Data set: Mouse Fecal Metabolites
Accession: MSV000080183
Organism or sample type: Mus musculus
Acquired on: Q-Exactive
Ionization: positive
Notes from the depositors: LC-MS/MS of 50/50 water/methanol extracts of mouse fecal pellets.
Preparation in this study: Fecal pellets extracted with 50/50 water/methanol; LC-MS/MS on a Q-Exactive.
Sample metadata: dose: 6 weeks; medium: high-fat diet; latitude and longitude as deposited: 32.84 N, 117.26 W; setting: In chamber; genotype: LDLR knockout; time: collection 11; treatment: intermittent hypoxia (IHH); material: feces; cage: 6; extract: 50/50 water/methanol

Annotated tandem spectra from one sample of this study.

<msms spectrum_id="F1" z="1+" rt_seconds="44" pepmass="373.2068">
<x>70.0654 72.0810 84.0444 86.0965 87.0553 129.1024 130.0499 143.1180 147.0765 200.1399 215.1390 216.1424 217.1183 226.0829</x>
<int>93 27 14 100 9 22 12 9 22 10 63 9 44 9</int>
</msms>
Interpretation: Likely formula C16H28N4O6 ([M+H]+, ion C16H29N4O6+).
Fragment ions: m/z 70.0654 C4H8N+; m/z 72.0810 C4H10N+; m/z 84.0444 C4H6NO+; m/z 86.0965 C5H12N+; m/z 87.0553 C3H7N2O+; m/z 129.1024 C6H13N2O+; m/z 130.0499 C5H8NO3+; m/z 143.1180 C7H15N2O+; m/z 147.0765 C5H11N2O3+; m/z 200.1399 C9H18N3O2+; m/z 215.1390 C10H19N2O3+; m/z 217.1183 C9H17N2O4+; m/z 226.0829 C9H12N3O4+

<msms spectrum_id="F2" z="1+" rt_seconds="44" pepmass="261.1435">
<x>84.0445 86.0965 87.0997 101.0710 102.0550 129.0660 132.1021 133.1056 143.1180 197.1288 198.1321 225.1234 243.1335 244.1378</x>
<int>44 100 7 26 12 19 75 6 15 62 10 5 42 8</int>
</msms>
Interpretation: Composition C11H21N2O5+; not identified further. Class: Carboxylic acids and derivatives.
Fragment ions: m/z 84.0445 C4H6NO+; m/z 86.0965 C5H12N+; m/z 101.0710 C4H9N2O+; m/z 102.0550 C4H8NO2+; m/z 129.0660 C5H9N2O2+; m/z 132.1021 C6H14NO2+; m/z 143.1180 C7H15N2O+; m/z 197.1288 C10H17N2O2+ loss of CH2O2 + H2O; m/z 225.1234 C11H17N2O3+ loss of 2 H2O; m/z 243.1335 C11H19N2O4+ loss of H2O

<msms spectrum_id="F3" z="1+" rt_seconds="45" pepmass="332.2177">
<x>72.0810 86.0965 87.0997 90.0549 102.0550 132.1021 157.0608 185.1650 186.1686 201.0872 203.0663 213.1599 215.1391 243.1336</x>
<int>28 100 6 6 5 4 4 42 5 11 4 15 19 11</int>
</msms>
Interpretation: Likely formula C15H29N3O5 ([M+H]+, ion C15H30N3O5+).
Fragment ions: m/z 72.0810 C4H10N+; m/z 86.0965 C5H12N+; m/z 90.0549 C3H8NO2+; m/z 102.0550 C4H8NO2+; m/z 132.1021 C6H14NO2+; m/z 157.0608 C6H9N2O3+; m/z 185.1650 C10H21N2O+; m/z 201.0872 C8H13N2O4+; m/z 213.1599 C11H21N2O2+; m/z 215.1391 C10H19N2O3+; m/z 243.1336 C11H19N2O4+ loss of C4H11NO
Chance of each structure for C15H29N3O5 [M+H]+: Leu-Val-Thr, CC(C)CC(N)C(=O)NC(C(=O)NC(C(=O)O)C(C)O)C(C)C 9%; Val-Leu-Thr, CC(C)CC(NC(=O)C(N)C(C)C)C(=O)NC(C(=O)O)C(C)O 5%; Ile-Val-Thr, CCC(C)C(N)C(=O)NC(C(=O)NC(C(=O)O)C(C)O)C(C)C 4%; none of these 82%

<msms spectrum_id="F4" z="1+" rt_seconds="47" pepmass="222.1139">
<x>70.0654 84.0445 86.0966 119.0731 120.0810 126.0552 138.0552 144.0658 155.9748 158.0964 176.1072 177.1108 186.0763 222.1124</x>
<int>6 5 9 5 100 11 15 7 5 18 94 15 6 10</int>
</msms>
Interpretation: Likely formula C12H15NO3 ([M+H]+, ion C12H16NO3+).
Fragment ions: m/z 70.0654 C4H8N+; m/z 84.0445 C4H6NO+; m/z 86.0966 C5H12N+; m/z 120.0810 C8H10N+; m/z 126.0552 C6H8NO2+ loss of C6H8O; m/z 138.0552 C7H8NO2+ loss of C5H8O; m/z 144.0658 C6H10NO3+ loss of C6H6; m/z 158.0964 C11H12N+ loss of CH2O2 + H2O; m/z 176.1072 C11H14NO+ loss of CH2O2; m/z 222.1124 C12H16NO3+ (precursor)

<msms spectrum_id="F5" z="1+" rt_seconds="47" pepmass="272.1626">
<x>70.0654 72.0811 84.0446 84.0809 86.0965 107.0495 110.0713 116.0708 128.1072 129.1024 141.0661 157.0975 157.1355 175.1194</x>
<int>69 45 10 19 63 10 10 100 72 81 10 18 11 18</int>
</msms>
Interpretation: Likely formula C12H21N3O4 ([M+H]+, ion C12H22N3O4+). Class: Carboxylic acids and derivatives.
Fragment ions: m/z 70.0654 C4H8N+; m/z 72.0811 C4H10N+; m/z 84.0446 C4H6NO+; m/z 84.0809 C5H10N+; m/z 86.0965 C5H12N+; m/z 107.0495 C7H7O+; m/z 110.0713 C5H8N3+; m/z 116.0708 C5H10NO2+; m/z 128.1072 C7H14NO+; m/z 129.1024 C6H13N2O+; m/z 141.0661 C6H9N2O2+; m/z 157.0975 C7H13N2O2+
Chance of each structure for C12H21N3O4 [M+H]+: Gly-Val-Pro, CC(C)C(NC(=O)CN)C(=O)N1CCCC1C(=O)O 28%; none of these 72%

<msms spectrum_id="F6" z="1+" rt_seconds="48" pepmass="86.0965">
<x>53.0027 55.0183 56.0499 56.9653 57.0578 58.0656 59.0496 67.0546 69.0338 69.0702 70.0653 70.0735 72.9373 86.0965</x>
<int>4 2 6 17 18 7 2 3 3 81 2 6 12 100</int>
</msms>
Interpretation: Composition C5H12N+; not identified further. Possibly formed in the source.
Fragment ions: m/z 56.0499 C3H6N+ loss of C2H6; m/z 58.0656 C3H8N+ loss of C2H4; m/z 69.0702 C5H9+ loss of NH3; m/z 86.0965 C5H12N+ (precursor)

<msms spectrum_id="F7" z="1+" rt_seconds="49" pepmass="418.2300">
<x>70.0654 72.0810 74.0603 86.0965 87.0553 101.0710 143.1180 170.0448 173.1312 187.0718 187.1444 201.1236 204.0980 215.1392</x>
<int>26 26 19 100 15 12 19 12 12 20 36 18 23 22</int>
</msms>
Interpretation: Likely formula C17H31N5O7 ([M+H]+, ion C17H32N5O7+).
Fragment ions: m/z 70.0654 C4H8N+; m/z 72.0810 C4H10N+; m/z 74.0603 C3H8NO+; m/z 86.0965 C5H12N+; m/z 87.0553 C3H7N2O+; m/z 101.0710 C4H9N2O+; m/z 143.1180 C7H15N2O+; m/z 170.0448 C7H8NO4+; m/z 173.1312 C13H17+; m/z 187.0718 C7H11N2O4+; m/z 187.1444 C9H19N2O2+; m/z 201.1236 C9H17N2O3+; m/z 204.0980 C7H14N3O4+; m/z 215.1392 C10H19N2O3+
Chance of each structure for C17H31N5O7 [M+H]+: CC(C)CC(NC(=O)C(N)C(C)O)C(=O)NC(CC(N)=O)C(=O)NC(C)C(=O)O (in silico) 10%; CCC(C)C(NC(=O)C(N)C(C)O)C(=O)NC(CC(N)=O)C(=O)NC(C)C(=O)O (in silico) 4%; none of these 86%

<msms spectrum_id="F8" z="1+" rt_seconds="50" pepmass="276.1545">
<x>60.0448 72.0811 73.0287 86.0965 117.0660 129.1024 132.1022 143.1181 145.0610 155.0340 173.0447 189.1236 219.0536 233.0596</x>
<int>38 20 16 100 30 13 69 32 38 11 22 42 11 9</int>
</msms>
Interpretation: Likely formula C11H21N3O5 ([M+H]+, ion C11H22N3O5+).
Fragment ions: m/z 60.0448 C2H6NO+; m/z 72.0811 C4H10N+; m/z 73.0287 C3H5O2+; m/z 86.0965 C5H12N+; m/z 117.0660 C4H9N2O2+; m/z 129.1024 C6H13N2O+; m/z 132.1022 C6H14NO2+; m/z 143.1181 C7H15N2O+; m/z 145.0610 C5H9N2O3+; m/z 173.0447 C7H9O5+; m/z 189.1236 C8H17N2O3+ loss of C3H5NO2
Chance of each structure for C11H21N3O5 [M+H]+: Ser-Gly-Leu, CC(C)CC(NC(=O)CNC(=O)C(N)CO)C(=O)O 20%; Ser-Gly-Ile, CCC(C)C(NC(=O)CNC(=O)C(N)CO)C(=O)O 9%; none of these 71%

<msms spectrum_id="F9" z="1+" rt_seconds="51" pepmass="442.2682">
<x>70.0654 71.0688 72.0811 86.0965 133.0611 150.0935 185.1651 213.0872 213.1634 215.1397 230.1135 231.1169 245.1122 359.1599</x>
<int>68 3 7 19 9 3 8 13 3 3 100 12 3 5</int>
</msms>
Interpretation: Likely formula C20H35N5O6 ([M+H]+, ion C20H36N5O6+).
Fragment ions: m/z 70.0654 C4H8N+; m/z 72.0811 C4H10N+; m/z 86.0965 C5H12N+; m/z 133.0611 C4H9N2O3+; m/z 185.1651 C10H21N2O+; m/z 213.0872 C9H13N2O4+; m/z 230.1135 C9H16N3O4+
Chance of each structure for C20H35N5O6 [M+H]+: CC(C)CC(N)C(=O)NC(C(=O)N1CCCC1C(=O)NC(CC(N)=O)C(=O)O)C(C)C (in silico) 7%; CCC(C)C(N)C(=O)NC(C(=O)N1CCCC1C(=O)NC(CC(N)=O)C(=O)O)C(C)C (in silico) 4%; none of these 89%

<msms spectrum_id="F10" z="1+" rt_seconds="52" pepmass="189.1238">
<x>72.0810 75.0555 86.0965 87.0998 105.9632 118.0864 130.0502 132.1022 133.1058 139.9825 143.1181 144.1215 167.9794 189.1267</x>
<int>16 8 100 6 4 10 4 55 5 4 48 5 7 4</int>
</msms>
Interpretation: Composition C8H17N2O3+; not identified further. Possibly formed in the source.
Fragment ions: m/z 72.0810 C4H10N+; m/z 75.0555 C2H7N2O+; m/z 86.0965 C5H12N+; m/z 118.0864 C5H12NO2+ loss of C3H5NO; m/z 132.1022 C6H14NO2+ loss of C2H3NO; m/z 143.1181 C7H15N2O+ loss of CH2O2

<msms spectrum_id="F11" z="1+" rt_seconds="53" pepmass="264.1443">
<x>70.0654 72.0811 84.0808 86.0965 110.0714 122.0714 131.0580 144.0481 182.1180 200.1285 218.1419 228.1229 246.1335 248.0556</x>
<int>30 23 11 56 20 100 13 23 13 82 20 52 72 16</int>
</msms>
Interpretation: Best ion formula, uncertain: C11H22NO6+.
Fragment ions: m/z 70.0654 C4H8N+; m/z 72.0811 C4H10N+; m/z 84.0808 C5H10N+; m/z 86.0965 C5H12N+; m/z 122.0714 C8H10O+•; m/z 182.1180 C10H16NO2+ loss of CH6O4; m/z 200.1285 C10H18NO3+ loss of CH2O2 + H2O; m/z 228.1229 C11H18NO4+ loss of 2 H2O; m/z 246.1335 C11H20NO5+ loss of H2O

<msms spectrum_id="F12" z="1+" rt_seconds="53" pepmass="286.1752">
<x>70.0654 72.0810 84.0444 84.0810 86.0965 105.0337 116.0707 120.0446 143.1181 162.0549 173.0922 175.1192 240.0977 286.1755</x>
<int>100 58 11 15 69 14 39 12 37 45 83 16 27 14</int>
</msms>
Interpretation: Likely formula C13H23N3O4 ([M+H]+, ion C13H24N3O4+).
Fragment ions: m/z 70.0654 C4H8N+; m/z 72.0810 C4H10N+; m/z 84.0444 C4H6NO+; m/z 84.0810 C5H10N+; m/z 86.0965 C5H12N+; m/z 105.0337 C7H5O+; m/z 116.0707 C5H10NO2+; m/z 120.0446 C7H6NO+; m/z 143.1181 C7H15N2O+; m/z 173.0922 C7H13N2O3+; m/z 286.1755 C13H24N3O4+ (precursor)
Chance of each structure for C13H23N3O4 [M+H]+: Ala-Val-Pro, CC(N)C(=O)NC(C(=O)N1CCCC1C(=O)O)C(C)C 30%; none of these 70%

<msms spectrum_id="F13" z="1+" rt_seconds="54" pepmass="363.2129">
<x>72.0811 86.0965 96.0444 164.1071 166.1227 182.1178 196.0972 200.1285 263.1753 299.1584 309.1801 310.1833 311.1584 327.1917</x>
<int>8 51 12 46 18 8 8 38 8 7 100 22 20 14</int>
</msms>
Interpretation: Likely formula C16H30N2O7 ([M+H]+, ion C16H31N2O7+).
Fragment ions: m/z 72.0811 C4H10N+; m/z 86.0965 C5H12N+; m/z 96.0444 C5H6NO+; m/z 164.1071 C10H14NO+; m/z 166.1227 C10H16NO+; m/z 182.1178 C10H16NO2+; m/z 196.0972 C10H14NO3+; m/z 200.1285 C10H18NO3+; m/z 263.1753 C15H23N2O2+; m/z 299.1584 C14H23N2O5+ loss of C2H8O2; m/z 309.1801 C16H25N2O4+ loss of 3 H2O; m/z 311.1584 C15H23N2O5+ loss of CH8O2; m/z 327.1917 C16H27N2O5+ loss of 2 H2O

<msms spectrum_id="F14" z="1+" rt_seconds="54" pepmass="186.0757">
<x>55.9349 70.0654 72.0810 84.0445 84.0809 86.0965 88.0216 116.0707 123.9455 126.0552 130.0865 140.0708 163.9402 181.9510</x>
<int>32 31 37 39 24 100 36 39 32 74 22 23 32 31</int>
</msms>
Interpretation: Composition C8H12NO4+; not identified further.
Fragment ions: m/z 70.0654 C4H8N+; m/z 72.0810 C4H10N+; m/z 84.0445 C4H6NO+; m/z 84.0809 C5H10N+; m/z 86.0965 C5H12N+ loss of C3O4; m/z 116.0707 C5H10NO2+ loss of C3H2O2; m/z 126.0552 C6H8NO2+ loss of C2H4O2; m/z 130.0865 C6H12NO2+ loss of C2O2; m/z 140.0708 C7H10NO2+ loss of CH2O2

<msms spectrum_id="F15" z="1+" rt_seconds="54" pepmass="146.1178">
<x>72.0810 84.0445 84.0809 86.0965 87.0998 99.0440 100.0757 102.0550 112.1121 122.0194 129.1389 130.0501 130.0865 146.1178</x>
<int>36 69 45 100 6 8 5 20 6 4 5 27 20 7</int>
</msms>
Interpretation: Composition C7H16NO2+; not identified further.
Fragment ions: m/z 72.0810 C4H10N+ loss of C3H6O2; m/z 84.0445 C4H6NO+ loss of C3H10O; m/z 84.0809 C5H10N+ loss of C2H6O2; m/z 86.0965 C5H12N+ loss of C2H4O2; m/z 100.0757 C5H10NO+ loss of C2H6O; m/z 102.0550 C4H8NO2+ loss of C3H8; m/z 130.0865 C6H12NO2+ loss of CH4; m/z 146.1178 C7H16NO2+ (precursor)

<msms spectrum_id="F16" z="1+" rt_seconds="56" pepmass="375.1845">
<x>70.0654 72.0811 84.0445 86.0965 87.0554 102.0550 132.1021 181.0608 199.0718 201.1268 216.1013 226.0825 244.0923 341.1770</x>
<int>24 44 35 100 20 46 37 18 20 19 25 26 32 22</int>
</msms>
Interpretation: Likely formula C15H26N4O7 ([M+H]+, ion C15H27N4O7+).
Fragment ions: m/z 70.0654 C4H8N+; m/z 72.0811 C4H10N+; m/z 84.0445 C4H6NO+; m/z 86.0965 C5H12N+; m/z 87.0554 C3H7N2O+; m/z 102.0550 C4H8NO2+; m/z 132.1021 C6H14NO2+; m/z 181.0608 C8H9N2O3+; m/z 199.0718 C8H11N2O4+; m/z 216.1013 C13H14NO2+; m/z 226.0825 C9H12N3O4+; m/z 244.0923 C9H14N3O5+
Chance of each structure for C15H26N4O7 [M+H]+: Glu-Asn-Ile, CCC(C)C(NC(=O)C(CC(N)=O)NC(=O)C(N)CCC(=O)O)C(=O)O 6%; Gln-Asp-Ile, CCC(C)C(NC(=O)C(CC(=O)O)NC(=O)C(N)CCC(N)=O)C(=O)O 4%; none of these 90%

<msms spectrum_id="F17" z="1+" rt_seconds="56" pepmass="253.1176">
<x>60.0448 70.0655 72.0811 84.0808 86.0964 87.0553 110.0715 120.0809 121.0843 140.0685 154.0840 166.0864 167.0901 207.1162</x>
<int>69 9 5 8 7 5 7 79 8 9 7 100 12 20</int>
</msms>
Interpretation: Ser-phe, C12H16N2O4, [M+H]+, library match (level 2). SMILES NC(CO)C(=O)NC(Cc1ccccc1)C(=O)O Stereochemistry is not determined.
Fragment ions: m/z 60.0448 C2H6NO+; m/z 70.0655 C4H8N+; m/z 72.0811 C4H10N+; m/z 84.0808 C5H10N+; m/z 86.0964 C5H12N+; m/z 87.0553 C3H7N2O+; m/z 120.0809 C8H10N+ phenylalanine immonium; m/z 166.0864 C9H12NO2+ loss of C3H5NO2

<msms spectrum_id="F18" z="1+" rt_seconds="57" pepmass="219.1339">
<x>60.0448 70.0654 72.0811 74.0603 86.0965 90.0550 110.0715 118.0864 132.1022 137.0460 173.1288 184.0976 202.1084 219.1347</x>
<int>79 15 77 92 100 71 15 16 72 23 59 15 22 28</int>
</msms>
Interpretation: Likely formula C9H18N2O4 ([M+H]+, ion C9H19N2O4+).
Fragment ions: m/z 60.0448 C2H6NO+; m/z 70.0654 C4H8N+; m/z 72.0811 C4H10N+; m/z 74.0603 C3H8NO+; m/z 86.0965 C5H12N+; m/z 90.0550 C3H8NO2+; m/z 118.0864 C5H12NO2+; m/z 132.1022 C6H14NO2+ loss of C3H5NO2; m/z 137.0460 C7H7NO2+•; m/z 173.1288 C8H17N2O2+ loss of CH2O2; m/z 184.0976 C9H14NO3+ loss of H2O + NH3; m/z 202.1084 C9H16NO4+ loss of NH3; m/z 219.1347 C9H19N2O4+ (precursor)
Chance of each structure for C9H18N2O4 [M+H]+: Ser-Ile, CCC(C)C(NC(=O)C(N)CO)C(=O)O 8%; Serylleucine, CC(C)CC(NC(=O)C(N)CO)C(=O)O 5%; none of these 87%

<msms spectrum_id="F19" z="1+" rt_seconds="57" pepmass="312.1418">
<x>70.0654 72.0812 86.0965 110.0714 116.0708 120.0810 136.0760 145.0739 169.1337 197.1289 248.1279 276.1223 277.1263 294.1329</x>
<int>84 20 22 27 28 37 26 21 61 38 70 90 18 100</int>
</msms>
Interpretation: Likely formula C15H21NO6 ([M+H]+, ion C15H22NO6+).
Fragment ions: m/z 70.0654 C4H8N+; m/z 72.0812 C4H10N+; m/z 86.0965 C5H12N+; m/z 116.0708 C5H10NO2+; m/z 120.0810 C8H10N+; m/z 136.0760 C8H10NO+; m/z 248.1279 C14H18NO3+ loss of CH2O2 + H2O; m/z 276.1223 C15H18NO4+ loss of 2 H2O; m/z 294.1329 C15H20NO5+ loss of H2O

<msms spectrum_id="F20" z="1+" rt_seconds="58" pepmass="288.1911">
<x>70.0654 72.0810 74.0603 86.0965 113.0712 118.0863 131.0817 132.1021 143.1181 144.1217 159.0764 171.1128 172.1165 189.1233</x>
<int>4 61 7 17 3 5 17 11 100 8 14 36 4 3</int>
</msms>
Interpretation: Likely formula C13H25N3O4 ([M+H]+, ion C13H26N3O4+).
Fragment ions: m/z 70.0654 C4H8N+; m/z 72.0810 C4H10N+; m/z 74.0603 C3H8NO+; m/z 86.0965 C5H12N+; m/z 118.0863 C5H12NO2+; m/z 131.0817 C5H11N2O2+; m/z 132.1021 C6H14NO2+; m/z 143.1181 C7H15N2O+; m/z 159.0764 C6H11N2O3+; m/z 171.1128 C8H15N2O2+
Chance of each structure for C13H25N3O4 [M+H]+: Ala-Val-Val, CC(N)C(=O)NC(C(=O)NC(C(=O)O)C(C)C)C(C)C 35%; Val-Ala-Val, CC(NC(=O)C(N)C(C)C)C(=O)NC(C(=O)O)C(C)C 4%; none of these 61%

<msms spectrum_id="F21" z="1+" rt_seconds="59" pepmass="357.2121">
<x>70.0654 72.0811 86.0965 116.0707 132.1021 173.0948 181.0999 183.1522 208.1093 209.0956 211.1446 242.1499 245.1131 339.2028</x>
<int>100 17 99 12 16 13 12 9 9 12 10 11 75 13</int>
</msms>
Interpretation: Likely formula C16H28N4O5 ([M+H]+, ion C16H29N4O5+).
Fragment ions: m/z 70.0654 C4H8N+; m/z 72.0811 C4H10N+; m/z 86.0965 C5H12N+; m/z 116.0707 C5H10NO2+; m/z 132.1021 C6H14NO2+; m/z 181.0999 C14H13+; m/z 211.1446 C11H19N2O2+; m/z 242.1499 C11H20N3O3+; m/z 245.1131 C10H17N2O5+; m/z 339.2028 C16H27N4O4+ loss of H2O

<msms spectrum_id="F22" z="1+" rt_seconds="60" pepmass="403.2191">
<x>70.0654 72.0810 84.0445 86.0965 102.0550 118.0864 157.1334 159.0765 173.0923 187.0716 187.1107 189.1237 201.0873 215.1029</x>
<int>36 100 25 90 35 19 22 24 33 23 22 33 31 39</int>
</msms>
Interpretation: Likely formula C17H30N4O7 ([M+H]+, ion C17H31N4O7+).
Fragment ions: m/z 70.0654 C4H8N+; m/z 72.0810 C4H10N+; m/z 84.0445 C4H6NO+; m/z 86.0965 C5H12N+; m/z 102.0550 C4H8NO2+; m/z 118.0864 C5H12NO2+; m/z 157.1334 C8H17N2O+; m/z 159.0765 C6H11N2O3+; m/z 173.0923 C7H13N2O3+; m/z 187.0716 C7H11N2O4+; m/z 189.1237 C8H17N2O3+; m/z 201.0873 C8H13N2O4+; m/z 215.1029 C9H15N2O4+

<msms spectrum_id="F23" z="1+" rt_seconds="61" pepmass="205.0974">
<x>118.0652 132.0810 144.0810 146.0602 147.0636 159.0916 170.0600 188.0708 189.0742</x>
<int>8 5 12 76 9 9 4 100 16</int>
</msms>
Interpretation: Tryptophan, C11H12N2O2, [M+H]+, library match (level 2). SMILES NC(Cc1c[nH]c2ccccc12)C(=O)O Could also be O=C(O)CNCc1c[nH]c2ccccc12.
Fragment ions: m/z 118.0652 C8H8N+ loss of C3H5NO2; m/z 132.0810 C9H10N+ loss of C2H3NO2; m/z 144.0810 C10H10N+ loss of CH3NO2; m/z 146.0602 C9H8NO+ loss of C2H5NO; m/z 159.0916 C10H11N2+ loss of CH2O2; m/z 170.0600 C11H8NO+ loss of H2O + NH3; m/z 188.0708 C11H10NO2+ loss of NH3

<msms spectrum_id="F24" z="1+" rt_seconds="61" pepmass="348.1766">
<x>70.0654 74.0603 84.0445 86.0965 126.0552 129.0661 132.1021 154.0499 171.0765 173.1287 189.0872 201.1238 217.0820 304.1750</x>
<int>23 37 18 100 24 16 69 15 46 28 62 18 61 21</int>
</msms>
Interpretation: Likely formula C14H25N3O7 ([M+H]+, ion C14H26N3O7+).
Fragment ions: m/z 70.0654 C4H8N+; m/z 74.0603 C3H8NO+; m/z 84.0445 C4H6NO+; m/z 86.0965 C5H12N+; m/z 126.0552 C6H8NO2+; m/z 129.0661 C5H9N2O2+; m/z 132.1021 C6H14NO2+; m/z 154.0499 C7H8NO3+; m/z 171.0765 C7H11N2O3+; m/z 173.1287 C8H17N2O2+; m/z 189.0872 C7H13N2O4+; m/z 201.1238 C9H17N2O3+; m/z 217.0820 C8H13N2O5+

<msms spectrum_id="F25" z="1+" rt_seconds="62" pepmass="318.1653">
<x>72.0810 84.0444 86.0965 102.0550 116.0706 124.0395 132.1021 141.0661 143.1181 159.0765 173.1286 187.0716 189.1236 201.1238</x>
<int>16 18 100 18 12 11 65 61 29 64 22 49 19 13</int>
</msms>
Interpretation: Likely formula C13H23N3O6 ([M+H]+, ion C13H24N3O6+).
Fragment ions: m/z 72.0810 C4H10N+; m/z 84.0444 C4H6NO+; m/z 86.0965 C5H12N+; m/z 102.0550 C4H8NO2+; m/z 116.0706 C5H10NO2+; m/z 124.0395 C6H6NO2+; m/z 132.1021 C6H14NO2+; m/z 141.0661 C6H9N2O2+; m/z 143.1181 C7H15N2O+; m/z 159.0765 C6H11N2O3+; m/z 173.1286 C8H17N2O2+; m/z 187.0716 C7H11N2O4+; m/z 189.1236 C8H17N2O3+; m/z 201.1238 C9H17N2O3+

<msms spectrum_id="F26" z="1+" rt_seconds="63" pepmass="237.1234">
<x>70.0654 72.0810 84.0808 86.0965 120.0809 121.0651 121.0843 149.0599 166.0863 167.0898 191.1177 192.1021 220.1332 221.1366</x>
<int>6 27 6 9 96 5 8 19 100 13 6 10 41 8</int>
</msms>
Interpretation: Likely formula C12H16N2O3 ([M+H]+, ion C12H17N2O3+). Class: Carboxylic acids and derivatives.
Fragment ions: m/z 70.0654 C4H8N+; m/z 72.0810 C4H10N+; m/z 84.0808 C5H10N+; m/z 86.0965 C5H12N+; m/z 120.0809 C8H10N+; m/z 121.0651 C8H9O+; m/z 149.0599 C9H9O2+ loss of C3H8N2O; m/z 166.0863 C9H12NO2+ loss of C3H5NO; m/z 191.1177 C11H15N2O+ loss of CH2O2; m/z 192.1021 C11H14NO2+ loss of CH3NO
Chance of each structure for C12H16N2O3 [M+H]+: Ala-phe, CC(N)C(=O)NC(Cc1ccccc1)C(=O)O 26%; beta-Ala-Phe, NCCC(=O)NC(Cc1ccccc1)C(=O)O 5%; 2-[[2-(methylamino)acetyl]amino]-3-phenylpropanoic acid, CNCC(=O)NC(Cc1ccccc1)C(=O)O (in silico) 3%; none of these 66%

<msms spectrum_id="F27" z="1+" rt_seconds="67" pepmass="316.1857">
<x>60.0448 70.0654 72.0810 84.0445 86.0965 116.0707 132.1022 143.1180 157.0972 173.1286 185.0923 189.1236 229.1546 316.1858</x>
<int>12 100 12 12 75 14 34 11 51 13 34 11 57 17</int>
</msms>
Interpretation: Likely formula C14H25N3O5 ([M+H]+, ion C14H26N3O5+). Class: Carboxylic acids and derivatives.
Fragment ions: m/z 60.0448 C2H6NO+; m/z 70.0654 C4H8N+; m/z 72.0810 C4H10N+; m/z 84.0445 C4H6NO+; m/z 86.0965 C5H12N+; m/z 116.0707 C5H10NO2+; m/z 132.1022 C6H14NO2+; m/z 143.1180 C7H15N2O+; m/z 157.0972 C7H13N2O2+; m/z 173.1286 C8H17N2O2+; m/z 185.0923 C8H13N2O3+; m/z 189.1236 C8H17N2O3+; m/z 229.1546 C11H21N2O3+ loss of C3H5NO2; m/z 316.1858 C14H26N3O5+ (precursor)
Chance of each structure for C14H25N3O5 [M+H]+: Ser-Pro-Leu, CC(C)CC(NC(=O)C1CCCN1C(=O)C(N)CO)C(=O)O 12%; Ser-Pro-Ile, CCC(C)C(NC(=O)C1CCCN1C(=O)C(N)CO)C(=O)O 6%; none of these 82%

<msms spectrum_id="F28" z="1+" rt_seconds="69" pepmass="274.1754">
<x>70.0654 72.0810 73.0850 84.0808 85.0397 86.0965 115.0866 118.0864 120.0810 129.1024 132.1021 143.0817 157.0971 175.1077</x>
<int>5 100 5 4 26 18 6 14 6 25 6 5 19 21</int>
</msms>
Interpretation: Likely formula C12H23N3O4 ([M+H]+, ion C12H24N3O4+).
Fragment ions: m/z 70.0654 C4H8N+; m/z 72.0810 C4H10N+; m/z 84.0808 C5H10N+; m/z 85.0397 C3H5N2O+; m/z 86.0965 C5H12N+; m/z 115.0866 C5H11N2O+; m/z 118.0864 C5H12NO2+; m/z 120.0810 C8H10N+; m/z 129.1024 C6H13N2O+; m/z 132.1021 C6H14NO2+; m/z 143.0817 C6H11N2O2+; m/z 157.0971 C7H13N2O2+; m/z 175.1077 C7H15N2O3+ loss of C5H9NO
Chance of each structure for C12H23N3O4 [M+H]+: Val-Gly-Val, CC(C)C(N)C(=O)NCC(=O)NC(C(=O)O)C(C)C 39%; Gly-Val-Val, CC(C)C(NC(=O)C(NC(=O)CN)C(C)C)C(=O)O 4%; none of these 57%

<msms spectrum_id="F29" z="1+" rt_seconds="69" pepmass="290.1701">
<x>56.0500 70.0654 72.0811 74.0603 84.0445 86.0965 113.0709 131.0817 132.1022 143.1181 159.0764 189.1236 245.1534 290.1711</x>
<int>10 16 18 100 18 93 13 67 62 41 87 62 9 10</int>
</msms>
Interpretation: Likely formula C12H23N3O5 ([M+H]+, ion C12H24N3O5+).
Fragment ions: m/z 56.0500 C3H6N+; m/z 70.0654 C4H8N+; m/z 72.0811 C4H10N+; m/z 74.0603 C3H8NO+; m/z 84.0445 C4H6NO+; m/z 86.0965 C5H12N+; m/z 113.0709 C5H9N2O+; m/z 131.0817 C5H11N2O2+; m/z 132.1022 C6H14NO2+; m/z 143.1181 C7H15N2O+; m/z 159.0764 C6H11N2O3+; m/z 189.1236 C8H17N2O3+; m/z 290.1711 C12H24N3O5+ (precursor)
Chance of each structure for C12H23N3O5 [M+H]+: Thr-Gly-Leu, CC(C)CC(NC(=O)CNC(=O)C(N)C(C)O)C(=O)O 29%; Thr-Gly-Ile, CCC(C)C(NC(=O)CNC(=O)C(N)C(C)O)C(=O)O 13%; none of these 58%

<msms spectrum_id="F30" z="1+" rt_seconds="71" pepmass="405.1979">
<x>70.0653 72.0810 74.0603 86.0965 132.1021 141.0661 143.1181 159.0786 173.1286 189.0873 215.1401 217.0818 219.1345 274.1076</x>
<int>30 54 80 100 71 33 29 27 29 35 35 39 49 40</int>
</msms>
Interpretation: Likely formula C16H28N4O8 ([M+H]+, ion C16H29N4O8+).
Fragment ions: m/z 70.0653 C4H8N+; m/z 72.0810 C4H10N+; m/z 74.0603 C3H8NO+; m/z 86.0965 C5H12N+; m/z 132.1021 C6H14NO2+; m/z 141.0661 C6H9N2O2+; m/z 143.1181 C7H15N2O+; m/z 159.0786 C9H9N3+•; m/z 173.1286 C8H17N2O2+; m/z 189.0873 C7H13N2O4+; m/z 215.1401 C10H19N2O3+; m/z 217.0818 C8H13N2O5+; m/z 219.1345 C9H19N2O4+; m/z 274.1076 C15H16NO4+

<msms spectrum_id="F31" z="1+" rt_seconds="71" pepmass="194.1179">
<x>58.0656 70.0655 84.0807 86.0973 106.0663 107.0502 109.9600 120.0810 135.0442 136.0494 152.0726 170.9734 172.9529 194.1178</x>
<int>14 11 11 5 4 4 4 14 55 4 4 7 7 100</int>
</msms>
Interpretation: Composition C11H16NO2+; not identified further.
Fragment ions: m/z 58.0656 C3H8N+; m/z 70.0655 C4H8N+; m/z 84.0807 C5H10N+; m/z 86.0973 C5H12N+; m/z 106.0663 C7H8N+ loss of C4H8O2; m/z 107.0502 C7H7O+ loss of C4H9NO; m/z 120.0810 C8H10N+ loss of C3H6O2; m/z 135.0442 C8H7O2+ loss of C3H9N; m/z 194.1178 C11H16NO2+ (precursor)

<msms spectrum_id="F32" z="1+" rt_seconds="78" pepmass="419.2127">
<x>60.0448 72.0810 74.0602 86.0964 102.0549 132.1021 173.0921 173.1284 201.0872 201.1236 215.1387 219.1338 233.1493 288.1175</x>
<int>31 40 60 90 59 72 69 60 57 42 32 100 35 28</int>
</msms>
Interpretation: Likely formula C17H30N4O8 ([M+H]+, ion C17H31N4O8+).
Fragment ions: m/z 60.0448 C2H6NO+; m/z 72.0810 C4H10N+; m/z 74.0602 C3H8NO+; m/z 86.0964 C5H12N+; m/z 102.0549 C4H8NO2+; m/z 132.1021 C6H14NO2+; m/z 173.0921 C7H13N2O3+; m/z 173.1284 C8H17N2O2+; m/z 201.0872 C8H13N2O4+; m/z 201.1236 C9H17N2O3+; m/z 215.1387 C10H19N2O3+; m/z 219.1338 C9H19N2O4+; m/z 233.1493 C10H21N2O4+; m/z 288.1175 C11H18N3O6+

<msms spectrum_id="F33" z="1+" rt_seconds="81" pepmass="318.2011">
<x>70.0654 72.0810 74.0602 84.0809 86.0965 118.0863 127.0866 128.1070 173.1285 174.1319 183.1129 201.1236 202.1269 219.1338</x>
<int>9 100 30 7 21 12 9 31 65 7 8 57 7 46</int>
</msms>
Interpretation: Likely formula C14H27N3O5 ([M+H]+, ion C14H28N3O5+).
Fragment ions: m/z 70.0654 C4H8N+; m/z 72.0810 C4H10N+; m/z 74.0602 C3H8NO+; m/z 84.0809 C5H10N+; m/z 86.0965 C5H12N+; m/z 118.0863 C5H12NO2+; m/z 127.0866 C6H11N2O+; m/z 128.1070 C7H14NO+; m/z 173.1285 C8H17N2O2+; m/z 183.1129 C9H15N2O2+; m/z 201.1236 C9H17N2O3+; m/z 219.1338 C9H19N2O4+ loss of C5H9NO
Chance of each structure for C14H27N3O5 [M+H]+: Val-Thr-Val, CC(C)C(N)C(=O)NC(C(=O)NC(C(=O)O)C(C)C)C(C)O 26%; none of these 74%
